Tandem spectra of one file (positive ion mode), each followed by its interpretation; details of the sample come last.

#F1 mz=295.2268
s, > 25 %: 93.070 [C7H9+]	95.086 [C7H11+]	133.101 [C10H13+]	135.117 [C10H15+]	216.785	263.201 [C17H27O2+]	277.216 [C18H29O2+]	295.227 [C18H31O3+ precursor]. m, 5–25 %: 57.070 [C4H9+]	67.054 [C5H7+]	81.070 [C6H9+]	109.101 [C8H13+]	119.086 [C9H11+]	121.102 [C9H13+]	139.112 [C9H15O+]	147.117 [C11H15+]	149.024	161.133 [C12H17+]	179.143 [C12H19O+]	184.036	215.107	249.855.
Annotation?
The ion is C18H31O3+. Eluted at 23.1 min.

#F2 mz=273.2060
s, > 25 %: 81.070 [C6H9+]	95.086 [C7H11+]	163.148 [C12H19+]	177.164 [C13H21+]	181.159 [C12H21O+]	205.159 [C14H21O+]	237.185 [C15H25O2+]	259.191 [C14H27O4+]. m, 5–25 %: 83.086 [C6H11+]	93.070 [C7H9+]	97.065 [C6H9O+]	97.101 [C7H13+]	107.086 [C8H11+]	109.101 [C8H13+]	121.101 [C9H13+]	135.117 [C10H15+]	173.133 [C13H17+]	187.148 [C14H19+]	191.143 [C13H19O+]	213.185 [C13H25O2+]	223.170 [C14H23O2+]	241.181 [C14H25O3+].
Which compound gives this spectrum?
The ion is C15H29O4+. Eluted at 23.1 min.

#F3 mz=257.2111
s, > 25 %: 83.049 [C5H7O+]	197.190 [C13H25O+]	225.185 [C14H25O2+]. m, 5–25 %: 57.070 [C4H9+]	81.070 [C6H9+]	83.086 [C6H11+]	95.086 [C7H11+]	109.101 [C8H13+]	123.117 [C9H15+]	127.112 [C8H15O+]	133.101 [C10H13+]	165.164 [C12H21+]	189.164 [C14H21+]	207.174 [C14H23O+]	219.065. w, ≤ 5 %: 69.070 [C5H9+]	97.101 [C7H13+]	167.143 [C11H19O+].
Annotation?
The ion is C15H29O3+. Likely class: Fatty Acyls. Eluted at 23.2 min.

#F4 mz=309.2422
s, > 25 %: 71.086 [C5H11+]	81.070 [C6H9+]	93.070 [C7H9+]	99.081 [C6H11O+]	107.086 [C8H11+]	121.101 [C9H13+]	135.117 [C10H15+]	151.112 [C10H15O+]	163.112 [C11H15O+]	259.206 [C18H27O+]	277.216 [C18H29O2+]	309.239 [C19H33O3+ precursor]. m, 5–25 %: 95.086 [C7H11+]	125.096 [C8H13O+]	137.096 [C9H13O+]	145.101 [C11H13+]	147.117 [C11H15+]	161.133 [C12H17+]	175.148 [C13H19+]	179.143 [C12H19O+]	231.211 [C17H27+]	291.232 [C19H31O2+].
What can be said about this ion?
The ion is C19H33O3+. Likely class: Fatty Acyls. Eluted at 23.2 min.

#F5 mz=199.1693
s, > 25 %: 69.070 [C5H9+]	111.117 [C8H15+]. m, 5–25 %: 55.055 [C4H7+]	83.086 [C6H11+].
Best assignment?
The ion is C12H23O2+. Eluted at 23.3 min.
Chance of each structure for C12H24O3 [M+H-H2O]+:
  CC(C)C(=O)OCC(C)(C)C(O)C(C)C: 0.16
  none of these: 0.84

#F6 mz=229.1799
s, > 25 %: 81.070 [C6H9+]	83.086 [C6H11+]	95.086 [C7H11+]	109.101 [C8H13+]	133.102 [C10H13+]	147.117 [C11H15+]	151.148 [C11H19+]	175.148 [C13H19+]	215.128	215.165 [C12H23O3+]. m, 5–25 %: 67.054 [C5H7+]	69.070 [C5H9+]	93.070 [C7H9+]	97.101 [C7H13+]	119.085 [C9H11+]	137.096	151.112 [C10H15O+]	161.133 [C12H17+]	169.988	181.181	193.159 [C13H21O+]	229.182 [C13H25O3+ precursor].
Best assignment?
Ion C13H25O3+, likely [M+H]+ of C13H24O3; structure open. Eluted at 23.3 min.

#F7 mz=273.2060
s, > 25 %: 95.086 [C7H11+]	121.101 [C9H13+]	177.164 [C13H21+]	187.148 [C14H19+]	195.174 [C13H23O+]	273.206 [C15H29O4+ precursor]. m, 5–25 %: 69.070 [C5H9+]	81.070 [C6H9+]	83.086 [C6H11+]	97.065 [C6H9O+]	97.101 [C7H13+]	107.086 [C8H11+]	109.101 [C8H13+]	111.080 [C7H11O+]	111.117 [C8H15+]	125.096 [C8H13O+]	135.117 [C10H15+]	205.159 [C14H21O+]	223.169 [C14H23O2+]	227.201 [C14H27O2+]	241.180 [C14H25O3+]	259.191 [C14H27O4+].
Best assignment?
The ion is C15H29O4+. Likely class: Fatty Acyls. Eluted at 23.5 min.

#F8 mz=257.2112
s, > 25 %: 69.070 [C5H9+]	81.070 [C6H9+]	83.086 [C6H11+]	95.086 [C7H11+]	97.101 [C7H13+]	109.101 [C8H13+]	123.080 [C8H11O+]	123.117 [C9H15+]	133.101 [C10H13+]	147.117	165.164 [C12H21+]	189.164 [C14H21+]	207.175 [C14H23O+]	225.185 [C14H25O2+]. m, 5–25 %: 55.055 [C4H7+]	107.086 [C8H11+]	111.117 [C8H15+]	119.086 [C9H11+]	125.096 [C8H13O+]	137.096 [C9H13O+]	197.190 [C13H25O+]	219.017.
What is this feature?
The ion is C15H29O3+. Eluted at 23.5 min.

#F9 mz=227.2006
s, > 25 %: 69.070 [C5H9+]	95.086 [C7H11+]	107.086 [C8H11+]	121.101 [C9H13+]	135.117	177.164 [C13H21+]	195.175 [C13H23O+]. m, 5–25 %: 55.054 [C4H7+]	81.070 [C6H9+]	83.086 [C6H11+]	93.070 [C7H9+]	97.065 [C6H9O+]	97.101 [C7H13+]	109.101 [C8H13+]	111.081 [C7H11O+]	111.117 [C8H15+]	125.096 [C8H13O+]	139.112 [C9H15O+]	149.133 [C11H17+]	217.046	217.059	227.201 [C14H27O2+ precursor].
Which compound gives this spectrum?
The ion is C14H27O2+. Likely class: Fatty Acyls. Eluted at 23.5 min.

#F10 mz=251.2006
s, > 25 %: 59.049 [C3H7O+]	95.086 [C7H11+]	147.117 [C11H15+]	215.179 [C16H23+]	251.201 [C16H27O2+ precursor]. m, 5–25 %: 71.049 [C4H7O+]	79.054 [C6H7+]	81.070 [C6H9+]	93.070 [C7H9+]	107.086 [C8H11+]	109.101 [C8H13+]	117.091 [C6H13O2+]	121.101 [C9H13+]	123.117 [C9H15+]	125.096 [C8H13O+]	135.117 [C10H15+]	139.112 [C9H15O+]	149.096 [C10H13O+]	149.133 [C11H17+]	161.133 [C12H17+]	177.164 [C13H21+]	233.190 [C16H25O+].
Best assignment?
The ion is C16H27O2+. Eluted at 23.5 min.

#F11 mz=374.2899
s, > 25 %: 293.211 [C18H29O3+]	311.222 [C18H31O4+]	325.237 [C19H33O4+]. m, 5–25 %: 95.086 [C7H11+]	111.044 [C6H7O2+]	121.101 [C9H13+]	237.222 [C16H29O+]	265.216 [C17H29O2+]	275.201 [C18H27O2+]	304.161. w, ≤ 5 %: 84.082	133.101 [C10H13+].
Which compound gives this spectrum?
Ion C20H40NO5+, likely [M+NH4]+ of C20H36O5; structure open. Eluted at 23.7 min.

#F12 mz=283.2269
s, > 25 %: 67.054 [C5H7+]	81.070 [C6H9+]	93.070 [C7H9+]	95.086 [C7H11+]	107.086 [C8H11+]	109.101 [C8H13+]	121.101 [C9H13+]	123.117 [C9H15+]	133.101 [C10H13+]	135.117 [C10H15+]	145.101 [C11H13+]	149.096 [C10H13O+]	149.133 [C11H17+]	163.112	191.180 [C14H23+]	205.195 [C15H25+]	215.180 [C16H23+]	233.190 [C16H25O+]	251.201 [C16H27O2+]	265.216 [C17H29O2+]. m, 5–25 %: 131.086 [C10H11+]	135.080 [C9H11O+].
What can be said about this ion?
The ion is C17H31O3+. Eluted at 23.8 min.

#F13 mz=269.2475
s, > 25 %: 69.070 [C5H9+]	83.086 [C6H11+]	97.101 [C7H13+]	121.101 [C9H13+]	135.117 [C10H15+]	149.133	219.211 [C16H27+]	237.221 [C16H29O+]. m, 5–25 %: 57.070 [C4H9+]	81.070 [C6H9+]	95.086 [C7H11+]	97.065 [C6H9O+]	107.086 [C8H11+]	109.101 [C8H13+]	111.081 [C7H11O+]	111.117 [C8H15+]	123.117 [C9H15+]	125.096 [C8H13O+]	139.112 [C9H15O+]	153.128 [C10H17O+]	163.149	269.248 [C17H33O2+ precursor].
Best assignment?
The ion is C17H33O2+. Likely class: Fatty Acyls. Eluted at 24.2 min.
Chance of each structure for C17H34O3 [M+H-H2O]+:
  methyl 7-hydroxyhexadecanoate, CCCCCCCCCC(O)CCCCCC(=O)OC: 0.07
  methyl 10-hydroxyhexadecanoate, CCCCCCC(O)CCCCCCCCC(=O)OC: 0.07
  methyl 8-hydroxyhexadecanoate, CCCCCCCCC(O)CCCCCCC(=O)OC: 0.06
  methyl 6-hydroxyhexadecanoate, CCCCCCCCCCC(O)CCCCC(=O)OC: 0.05
  methyl 9-hydroxyhexadecanoate, CCCCCCCC(O)CCCCCCCC(=O)OC: 0.03
  none of these: 0.72

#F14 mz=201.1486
s, > 25 %: 71.049 [C4H7O+]	95.086 [C7H11+]	109.101 [C8H13+]	119.086 [C9H11+]	137.096 [C9H13O+]. m, 5–25 %: 67.054 [C5H7+]	69.034 [C4H5O+]	81.070 [C6H9+]	85.065 [C5H9O+]	91.054 [C7H7+]	93.070 [C7H9+]	123.117 [C9H15+]	201.147 [C11H21O3+ precursor]. w, ≤ 5 %: 159.117	169.122 [C10H17O2+].
Best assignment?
Ion C11H21O3+, likely [M+H]+ of C11H20O3; structure open. Eluted at 24.3 min.

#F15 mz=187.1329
s, > 25 %: 81.070 [C6H9+]	95.086 [C7H11+]	123.081 [C8H11O+]. m, 5–25 %: 71.049 [C4H7O+]	109.101 [C8H13+]	187.133 [C10H19O3+ precursor]. w, ≤ 5 %: 67.054 [C5H7+]	79.054 [C6H7+].
What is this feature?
The ion is C10H19O3+. Eluted at 24.4 min.

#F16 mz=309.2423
s, > 25 %: 277.216 [C18H29O2+]. m, 5–25 %: 57.070 [C4H9+]	67.054 [C5H7+]	85.065 [C5H9O+]	93.070 [C7H9+]	95.086 [C7H11+]	107.086 [C8H11+]	109.101 [C8H13+]	125.096 [C8H13O+]	133.101 [C10H13+]	135.117 [C10H15+]	137.096 [C9H13O+]	147.117 [C11H15+]	149.133 [C11H17+]	151.112 [C10H15O+]	161.132 [C12H17+]	175.148 [C13H19+]	193.159 [C13H21O+]	203.128	241.196 [C18H25+]	259.206 [C18H27O+]	309.242 [C19H33O3+ precursor].
What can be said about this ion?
Ion C19H33O3+, likely [M+H]+ of C19H32O3; structure open. Eluted at 24.6 min.

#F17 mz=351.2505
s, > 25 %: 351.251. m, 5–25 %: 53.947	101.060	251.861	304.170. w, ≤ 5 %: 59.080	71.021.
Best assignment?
No annotation. Eluted at 24.7 min.

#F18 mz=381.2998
s, > 25 %: 381.300 [C23H41O4+ precursor]. m, 5–25 %: 55.055 [C4H7+]	67.054 [C5H7+]	69.070 [C5H9+]	81.070 [C6H9+]	83.086 [C6H11+]	95.086 [C7H11+]	97.101 [C7H13+]	109.101 [C8H13+]	111.117 [C8H15+]	121.101 [C9H13+]	123.117 [C9H15+]	135.117 [C10H15+]	149.133 [C11H17+]	247.242 [C18H31+]	265.253 [C18H33O+]. w, ≤ 5 %: 57.070 [C4H9+]	71.086 [C5H11+]	93.070 [C7H9+]	107.086 [C8H11+]	137.132 [C10H17+]	151.148 [C11H19+].
Annotation?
The ion is C23H41O4+. Likely class: Glycerolipids. Eluted at 24.8 min.

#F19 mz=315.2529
s, > 25 %: 135.117 [C10H15+]	149.133 [C11H17+]	205.195 [C15H25+]	218.030	223.206 [C15H27O+]	255.232 [C16H31O2+]	304.171. m, 5–25 %: 81.070 [C6H9+]	93.070 [C7H9+]	95.086 [C7H11+]	97.065 [C6H9O+]	97.102 [C7H13+]	109.101 [C8H13+]	121.101 [C9H13+]	123.117 [C9H15+]	125.096 [C8H13O+]	139.111 [C9H15O+]	163.149 [C12H19+]	203.795	218.018	249.929	301.239.
Best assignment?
Ion C18H35O4+, likely [M+H]+ of C18H34O4; structure open. Eluted at 24.9 min.

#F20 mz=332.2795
s, > 25 %: 301.238 [C17H33O4+]. m, 5–25 %: 95.086 [C7H11+]	109.101 [C8H13+]	121.101 [C9H13+]	135.117 [C10H15+]	149.133 [C11H17+]	205.195 [C15H25+]	223.206 [C15H27O+]	251.201 [C16H27O2+]	255.233 [C16H31O2+]. w, ≤ 5 %: 81.070 [C6H9+]	123.117 [C9H15+].
What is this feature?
The ion is C18H38NO4+. Eluted at 25.0 min.

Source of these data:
Listed for the study as a whole: Synechococcus, environmental samples
Mass spectrometer: Q Exactive HF
Preparation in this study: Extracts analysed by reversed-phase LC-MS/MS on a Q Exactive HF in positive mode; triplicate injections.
Method: positive mode LC-MS/MS, Q Exactive HF
Data set: DOM Interlab-LCMS 2021 - Lab24
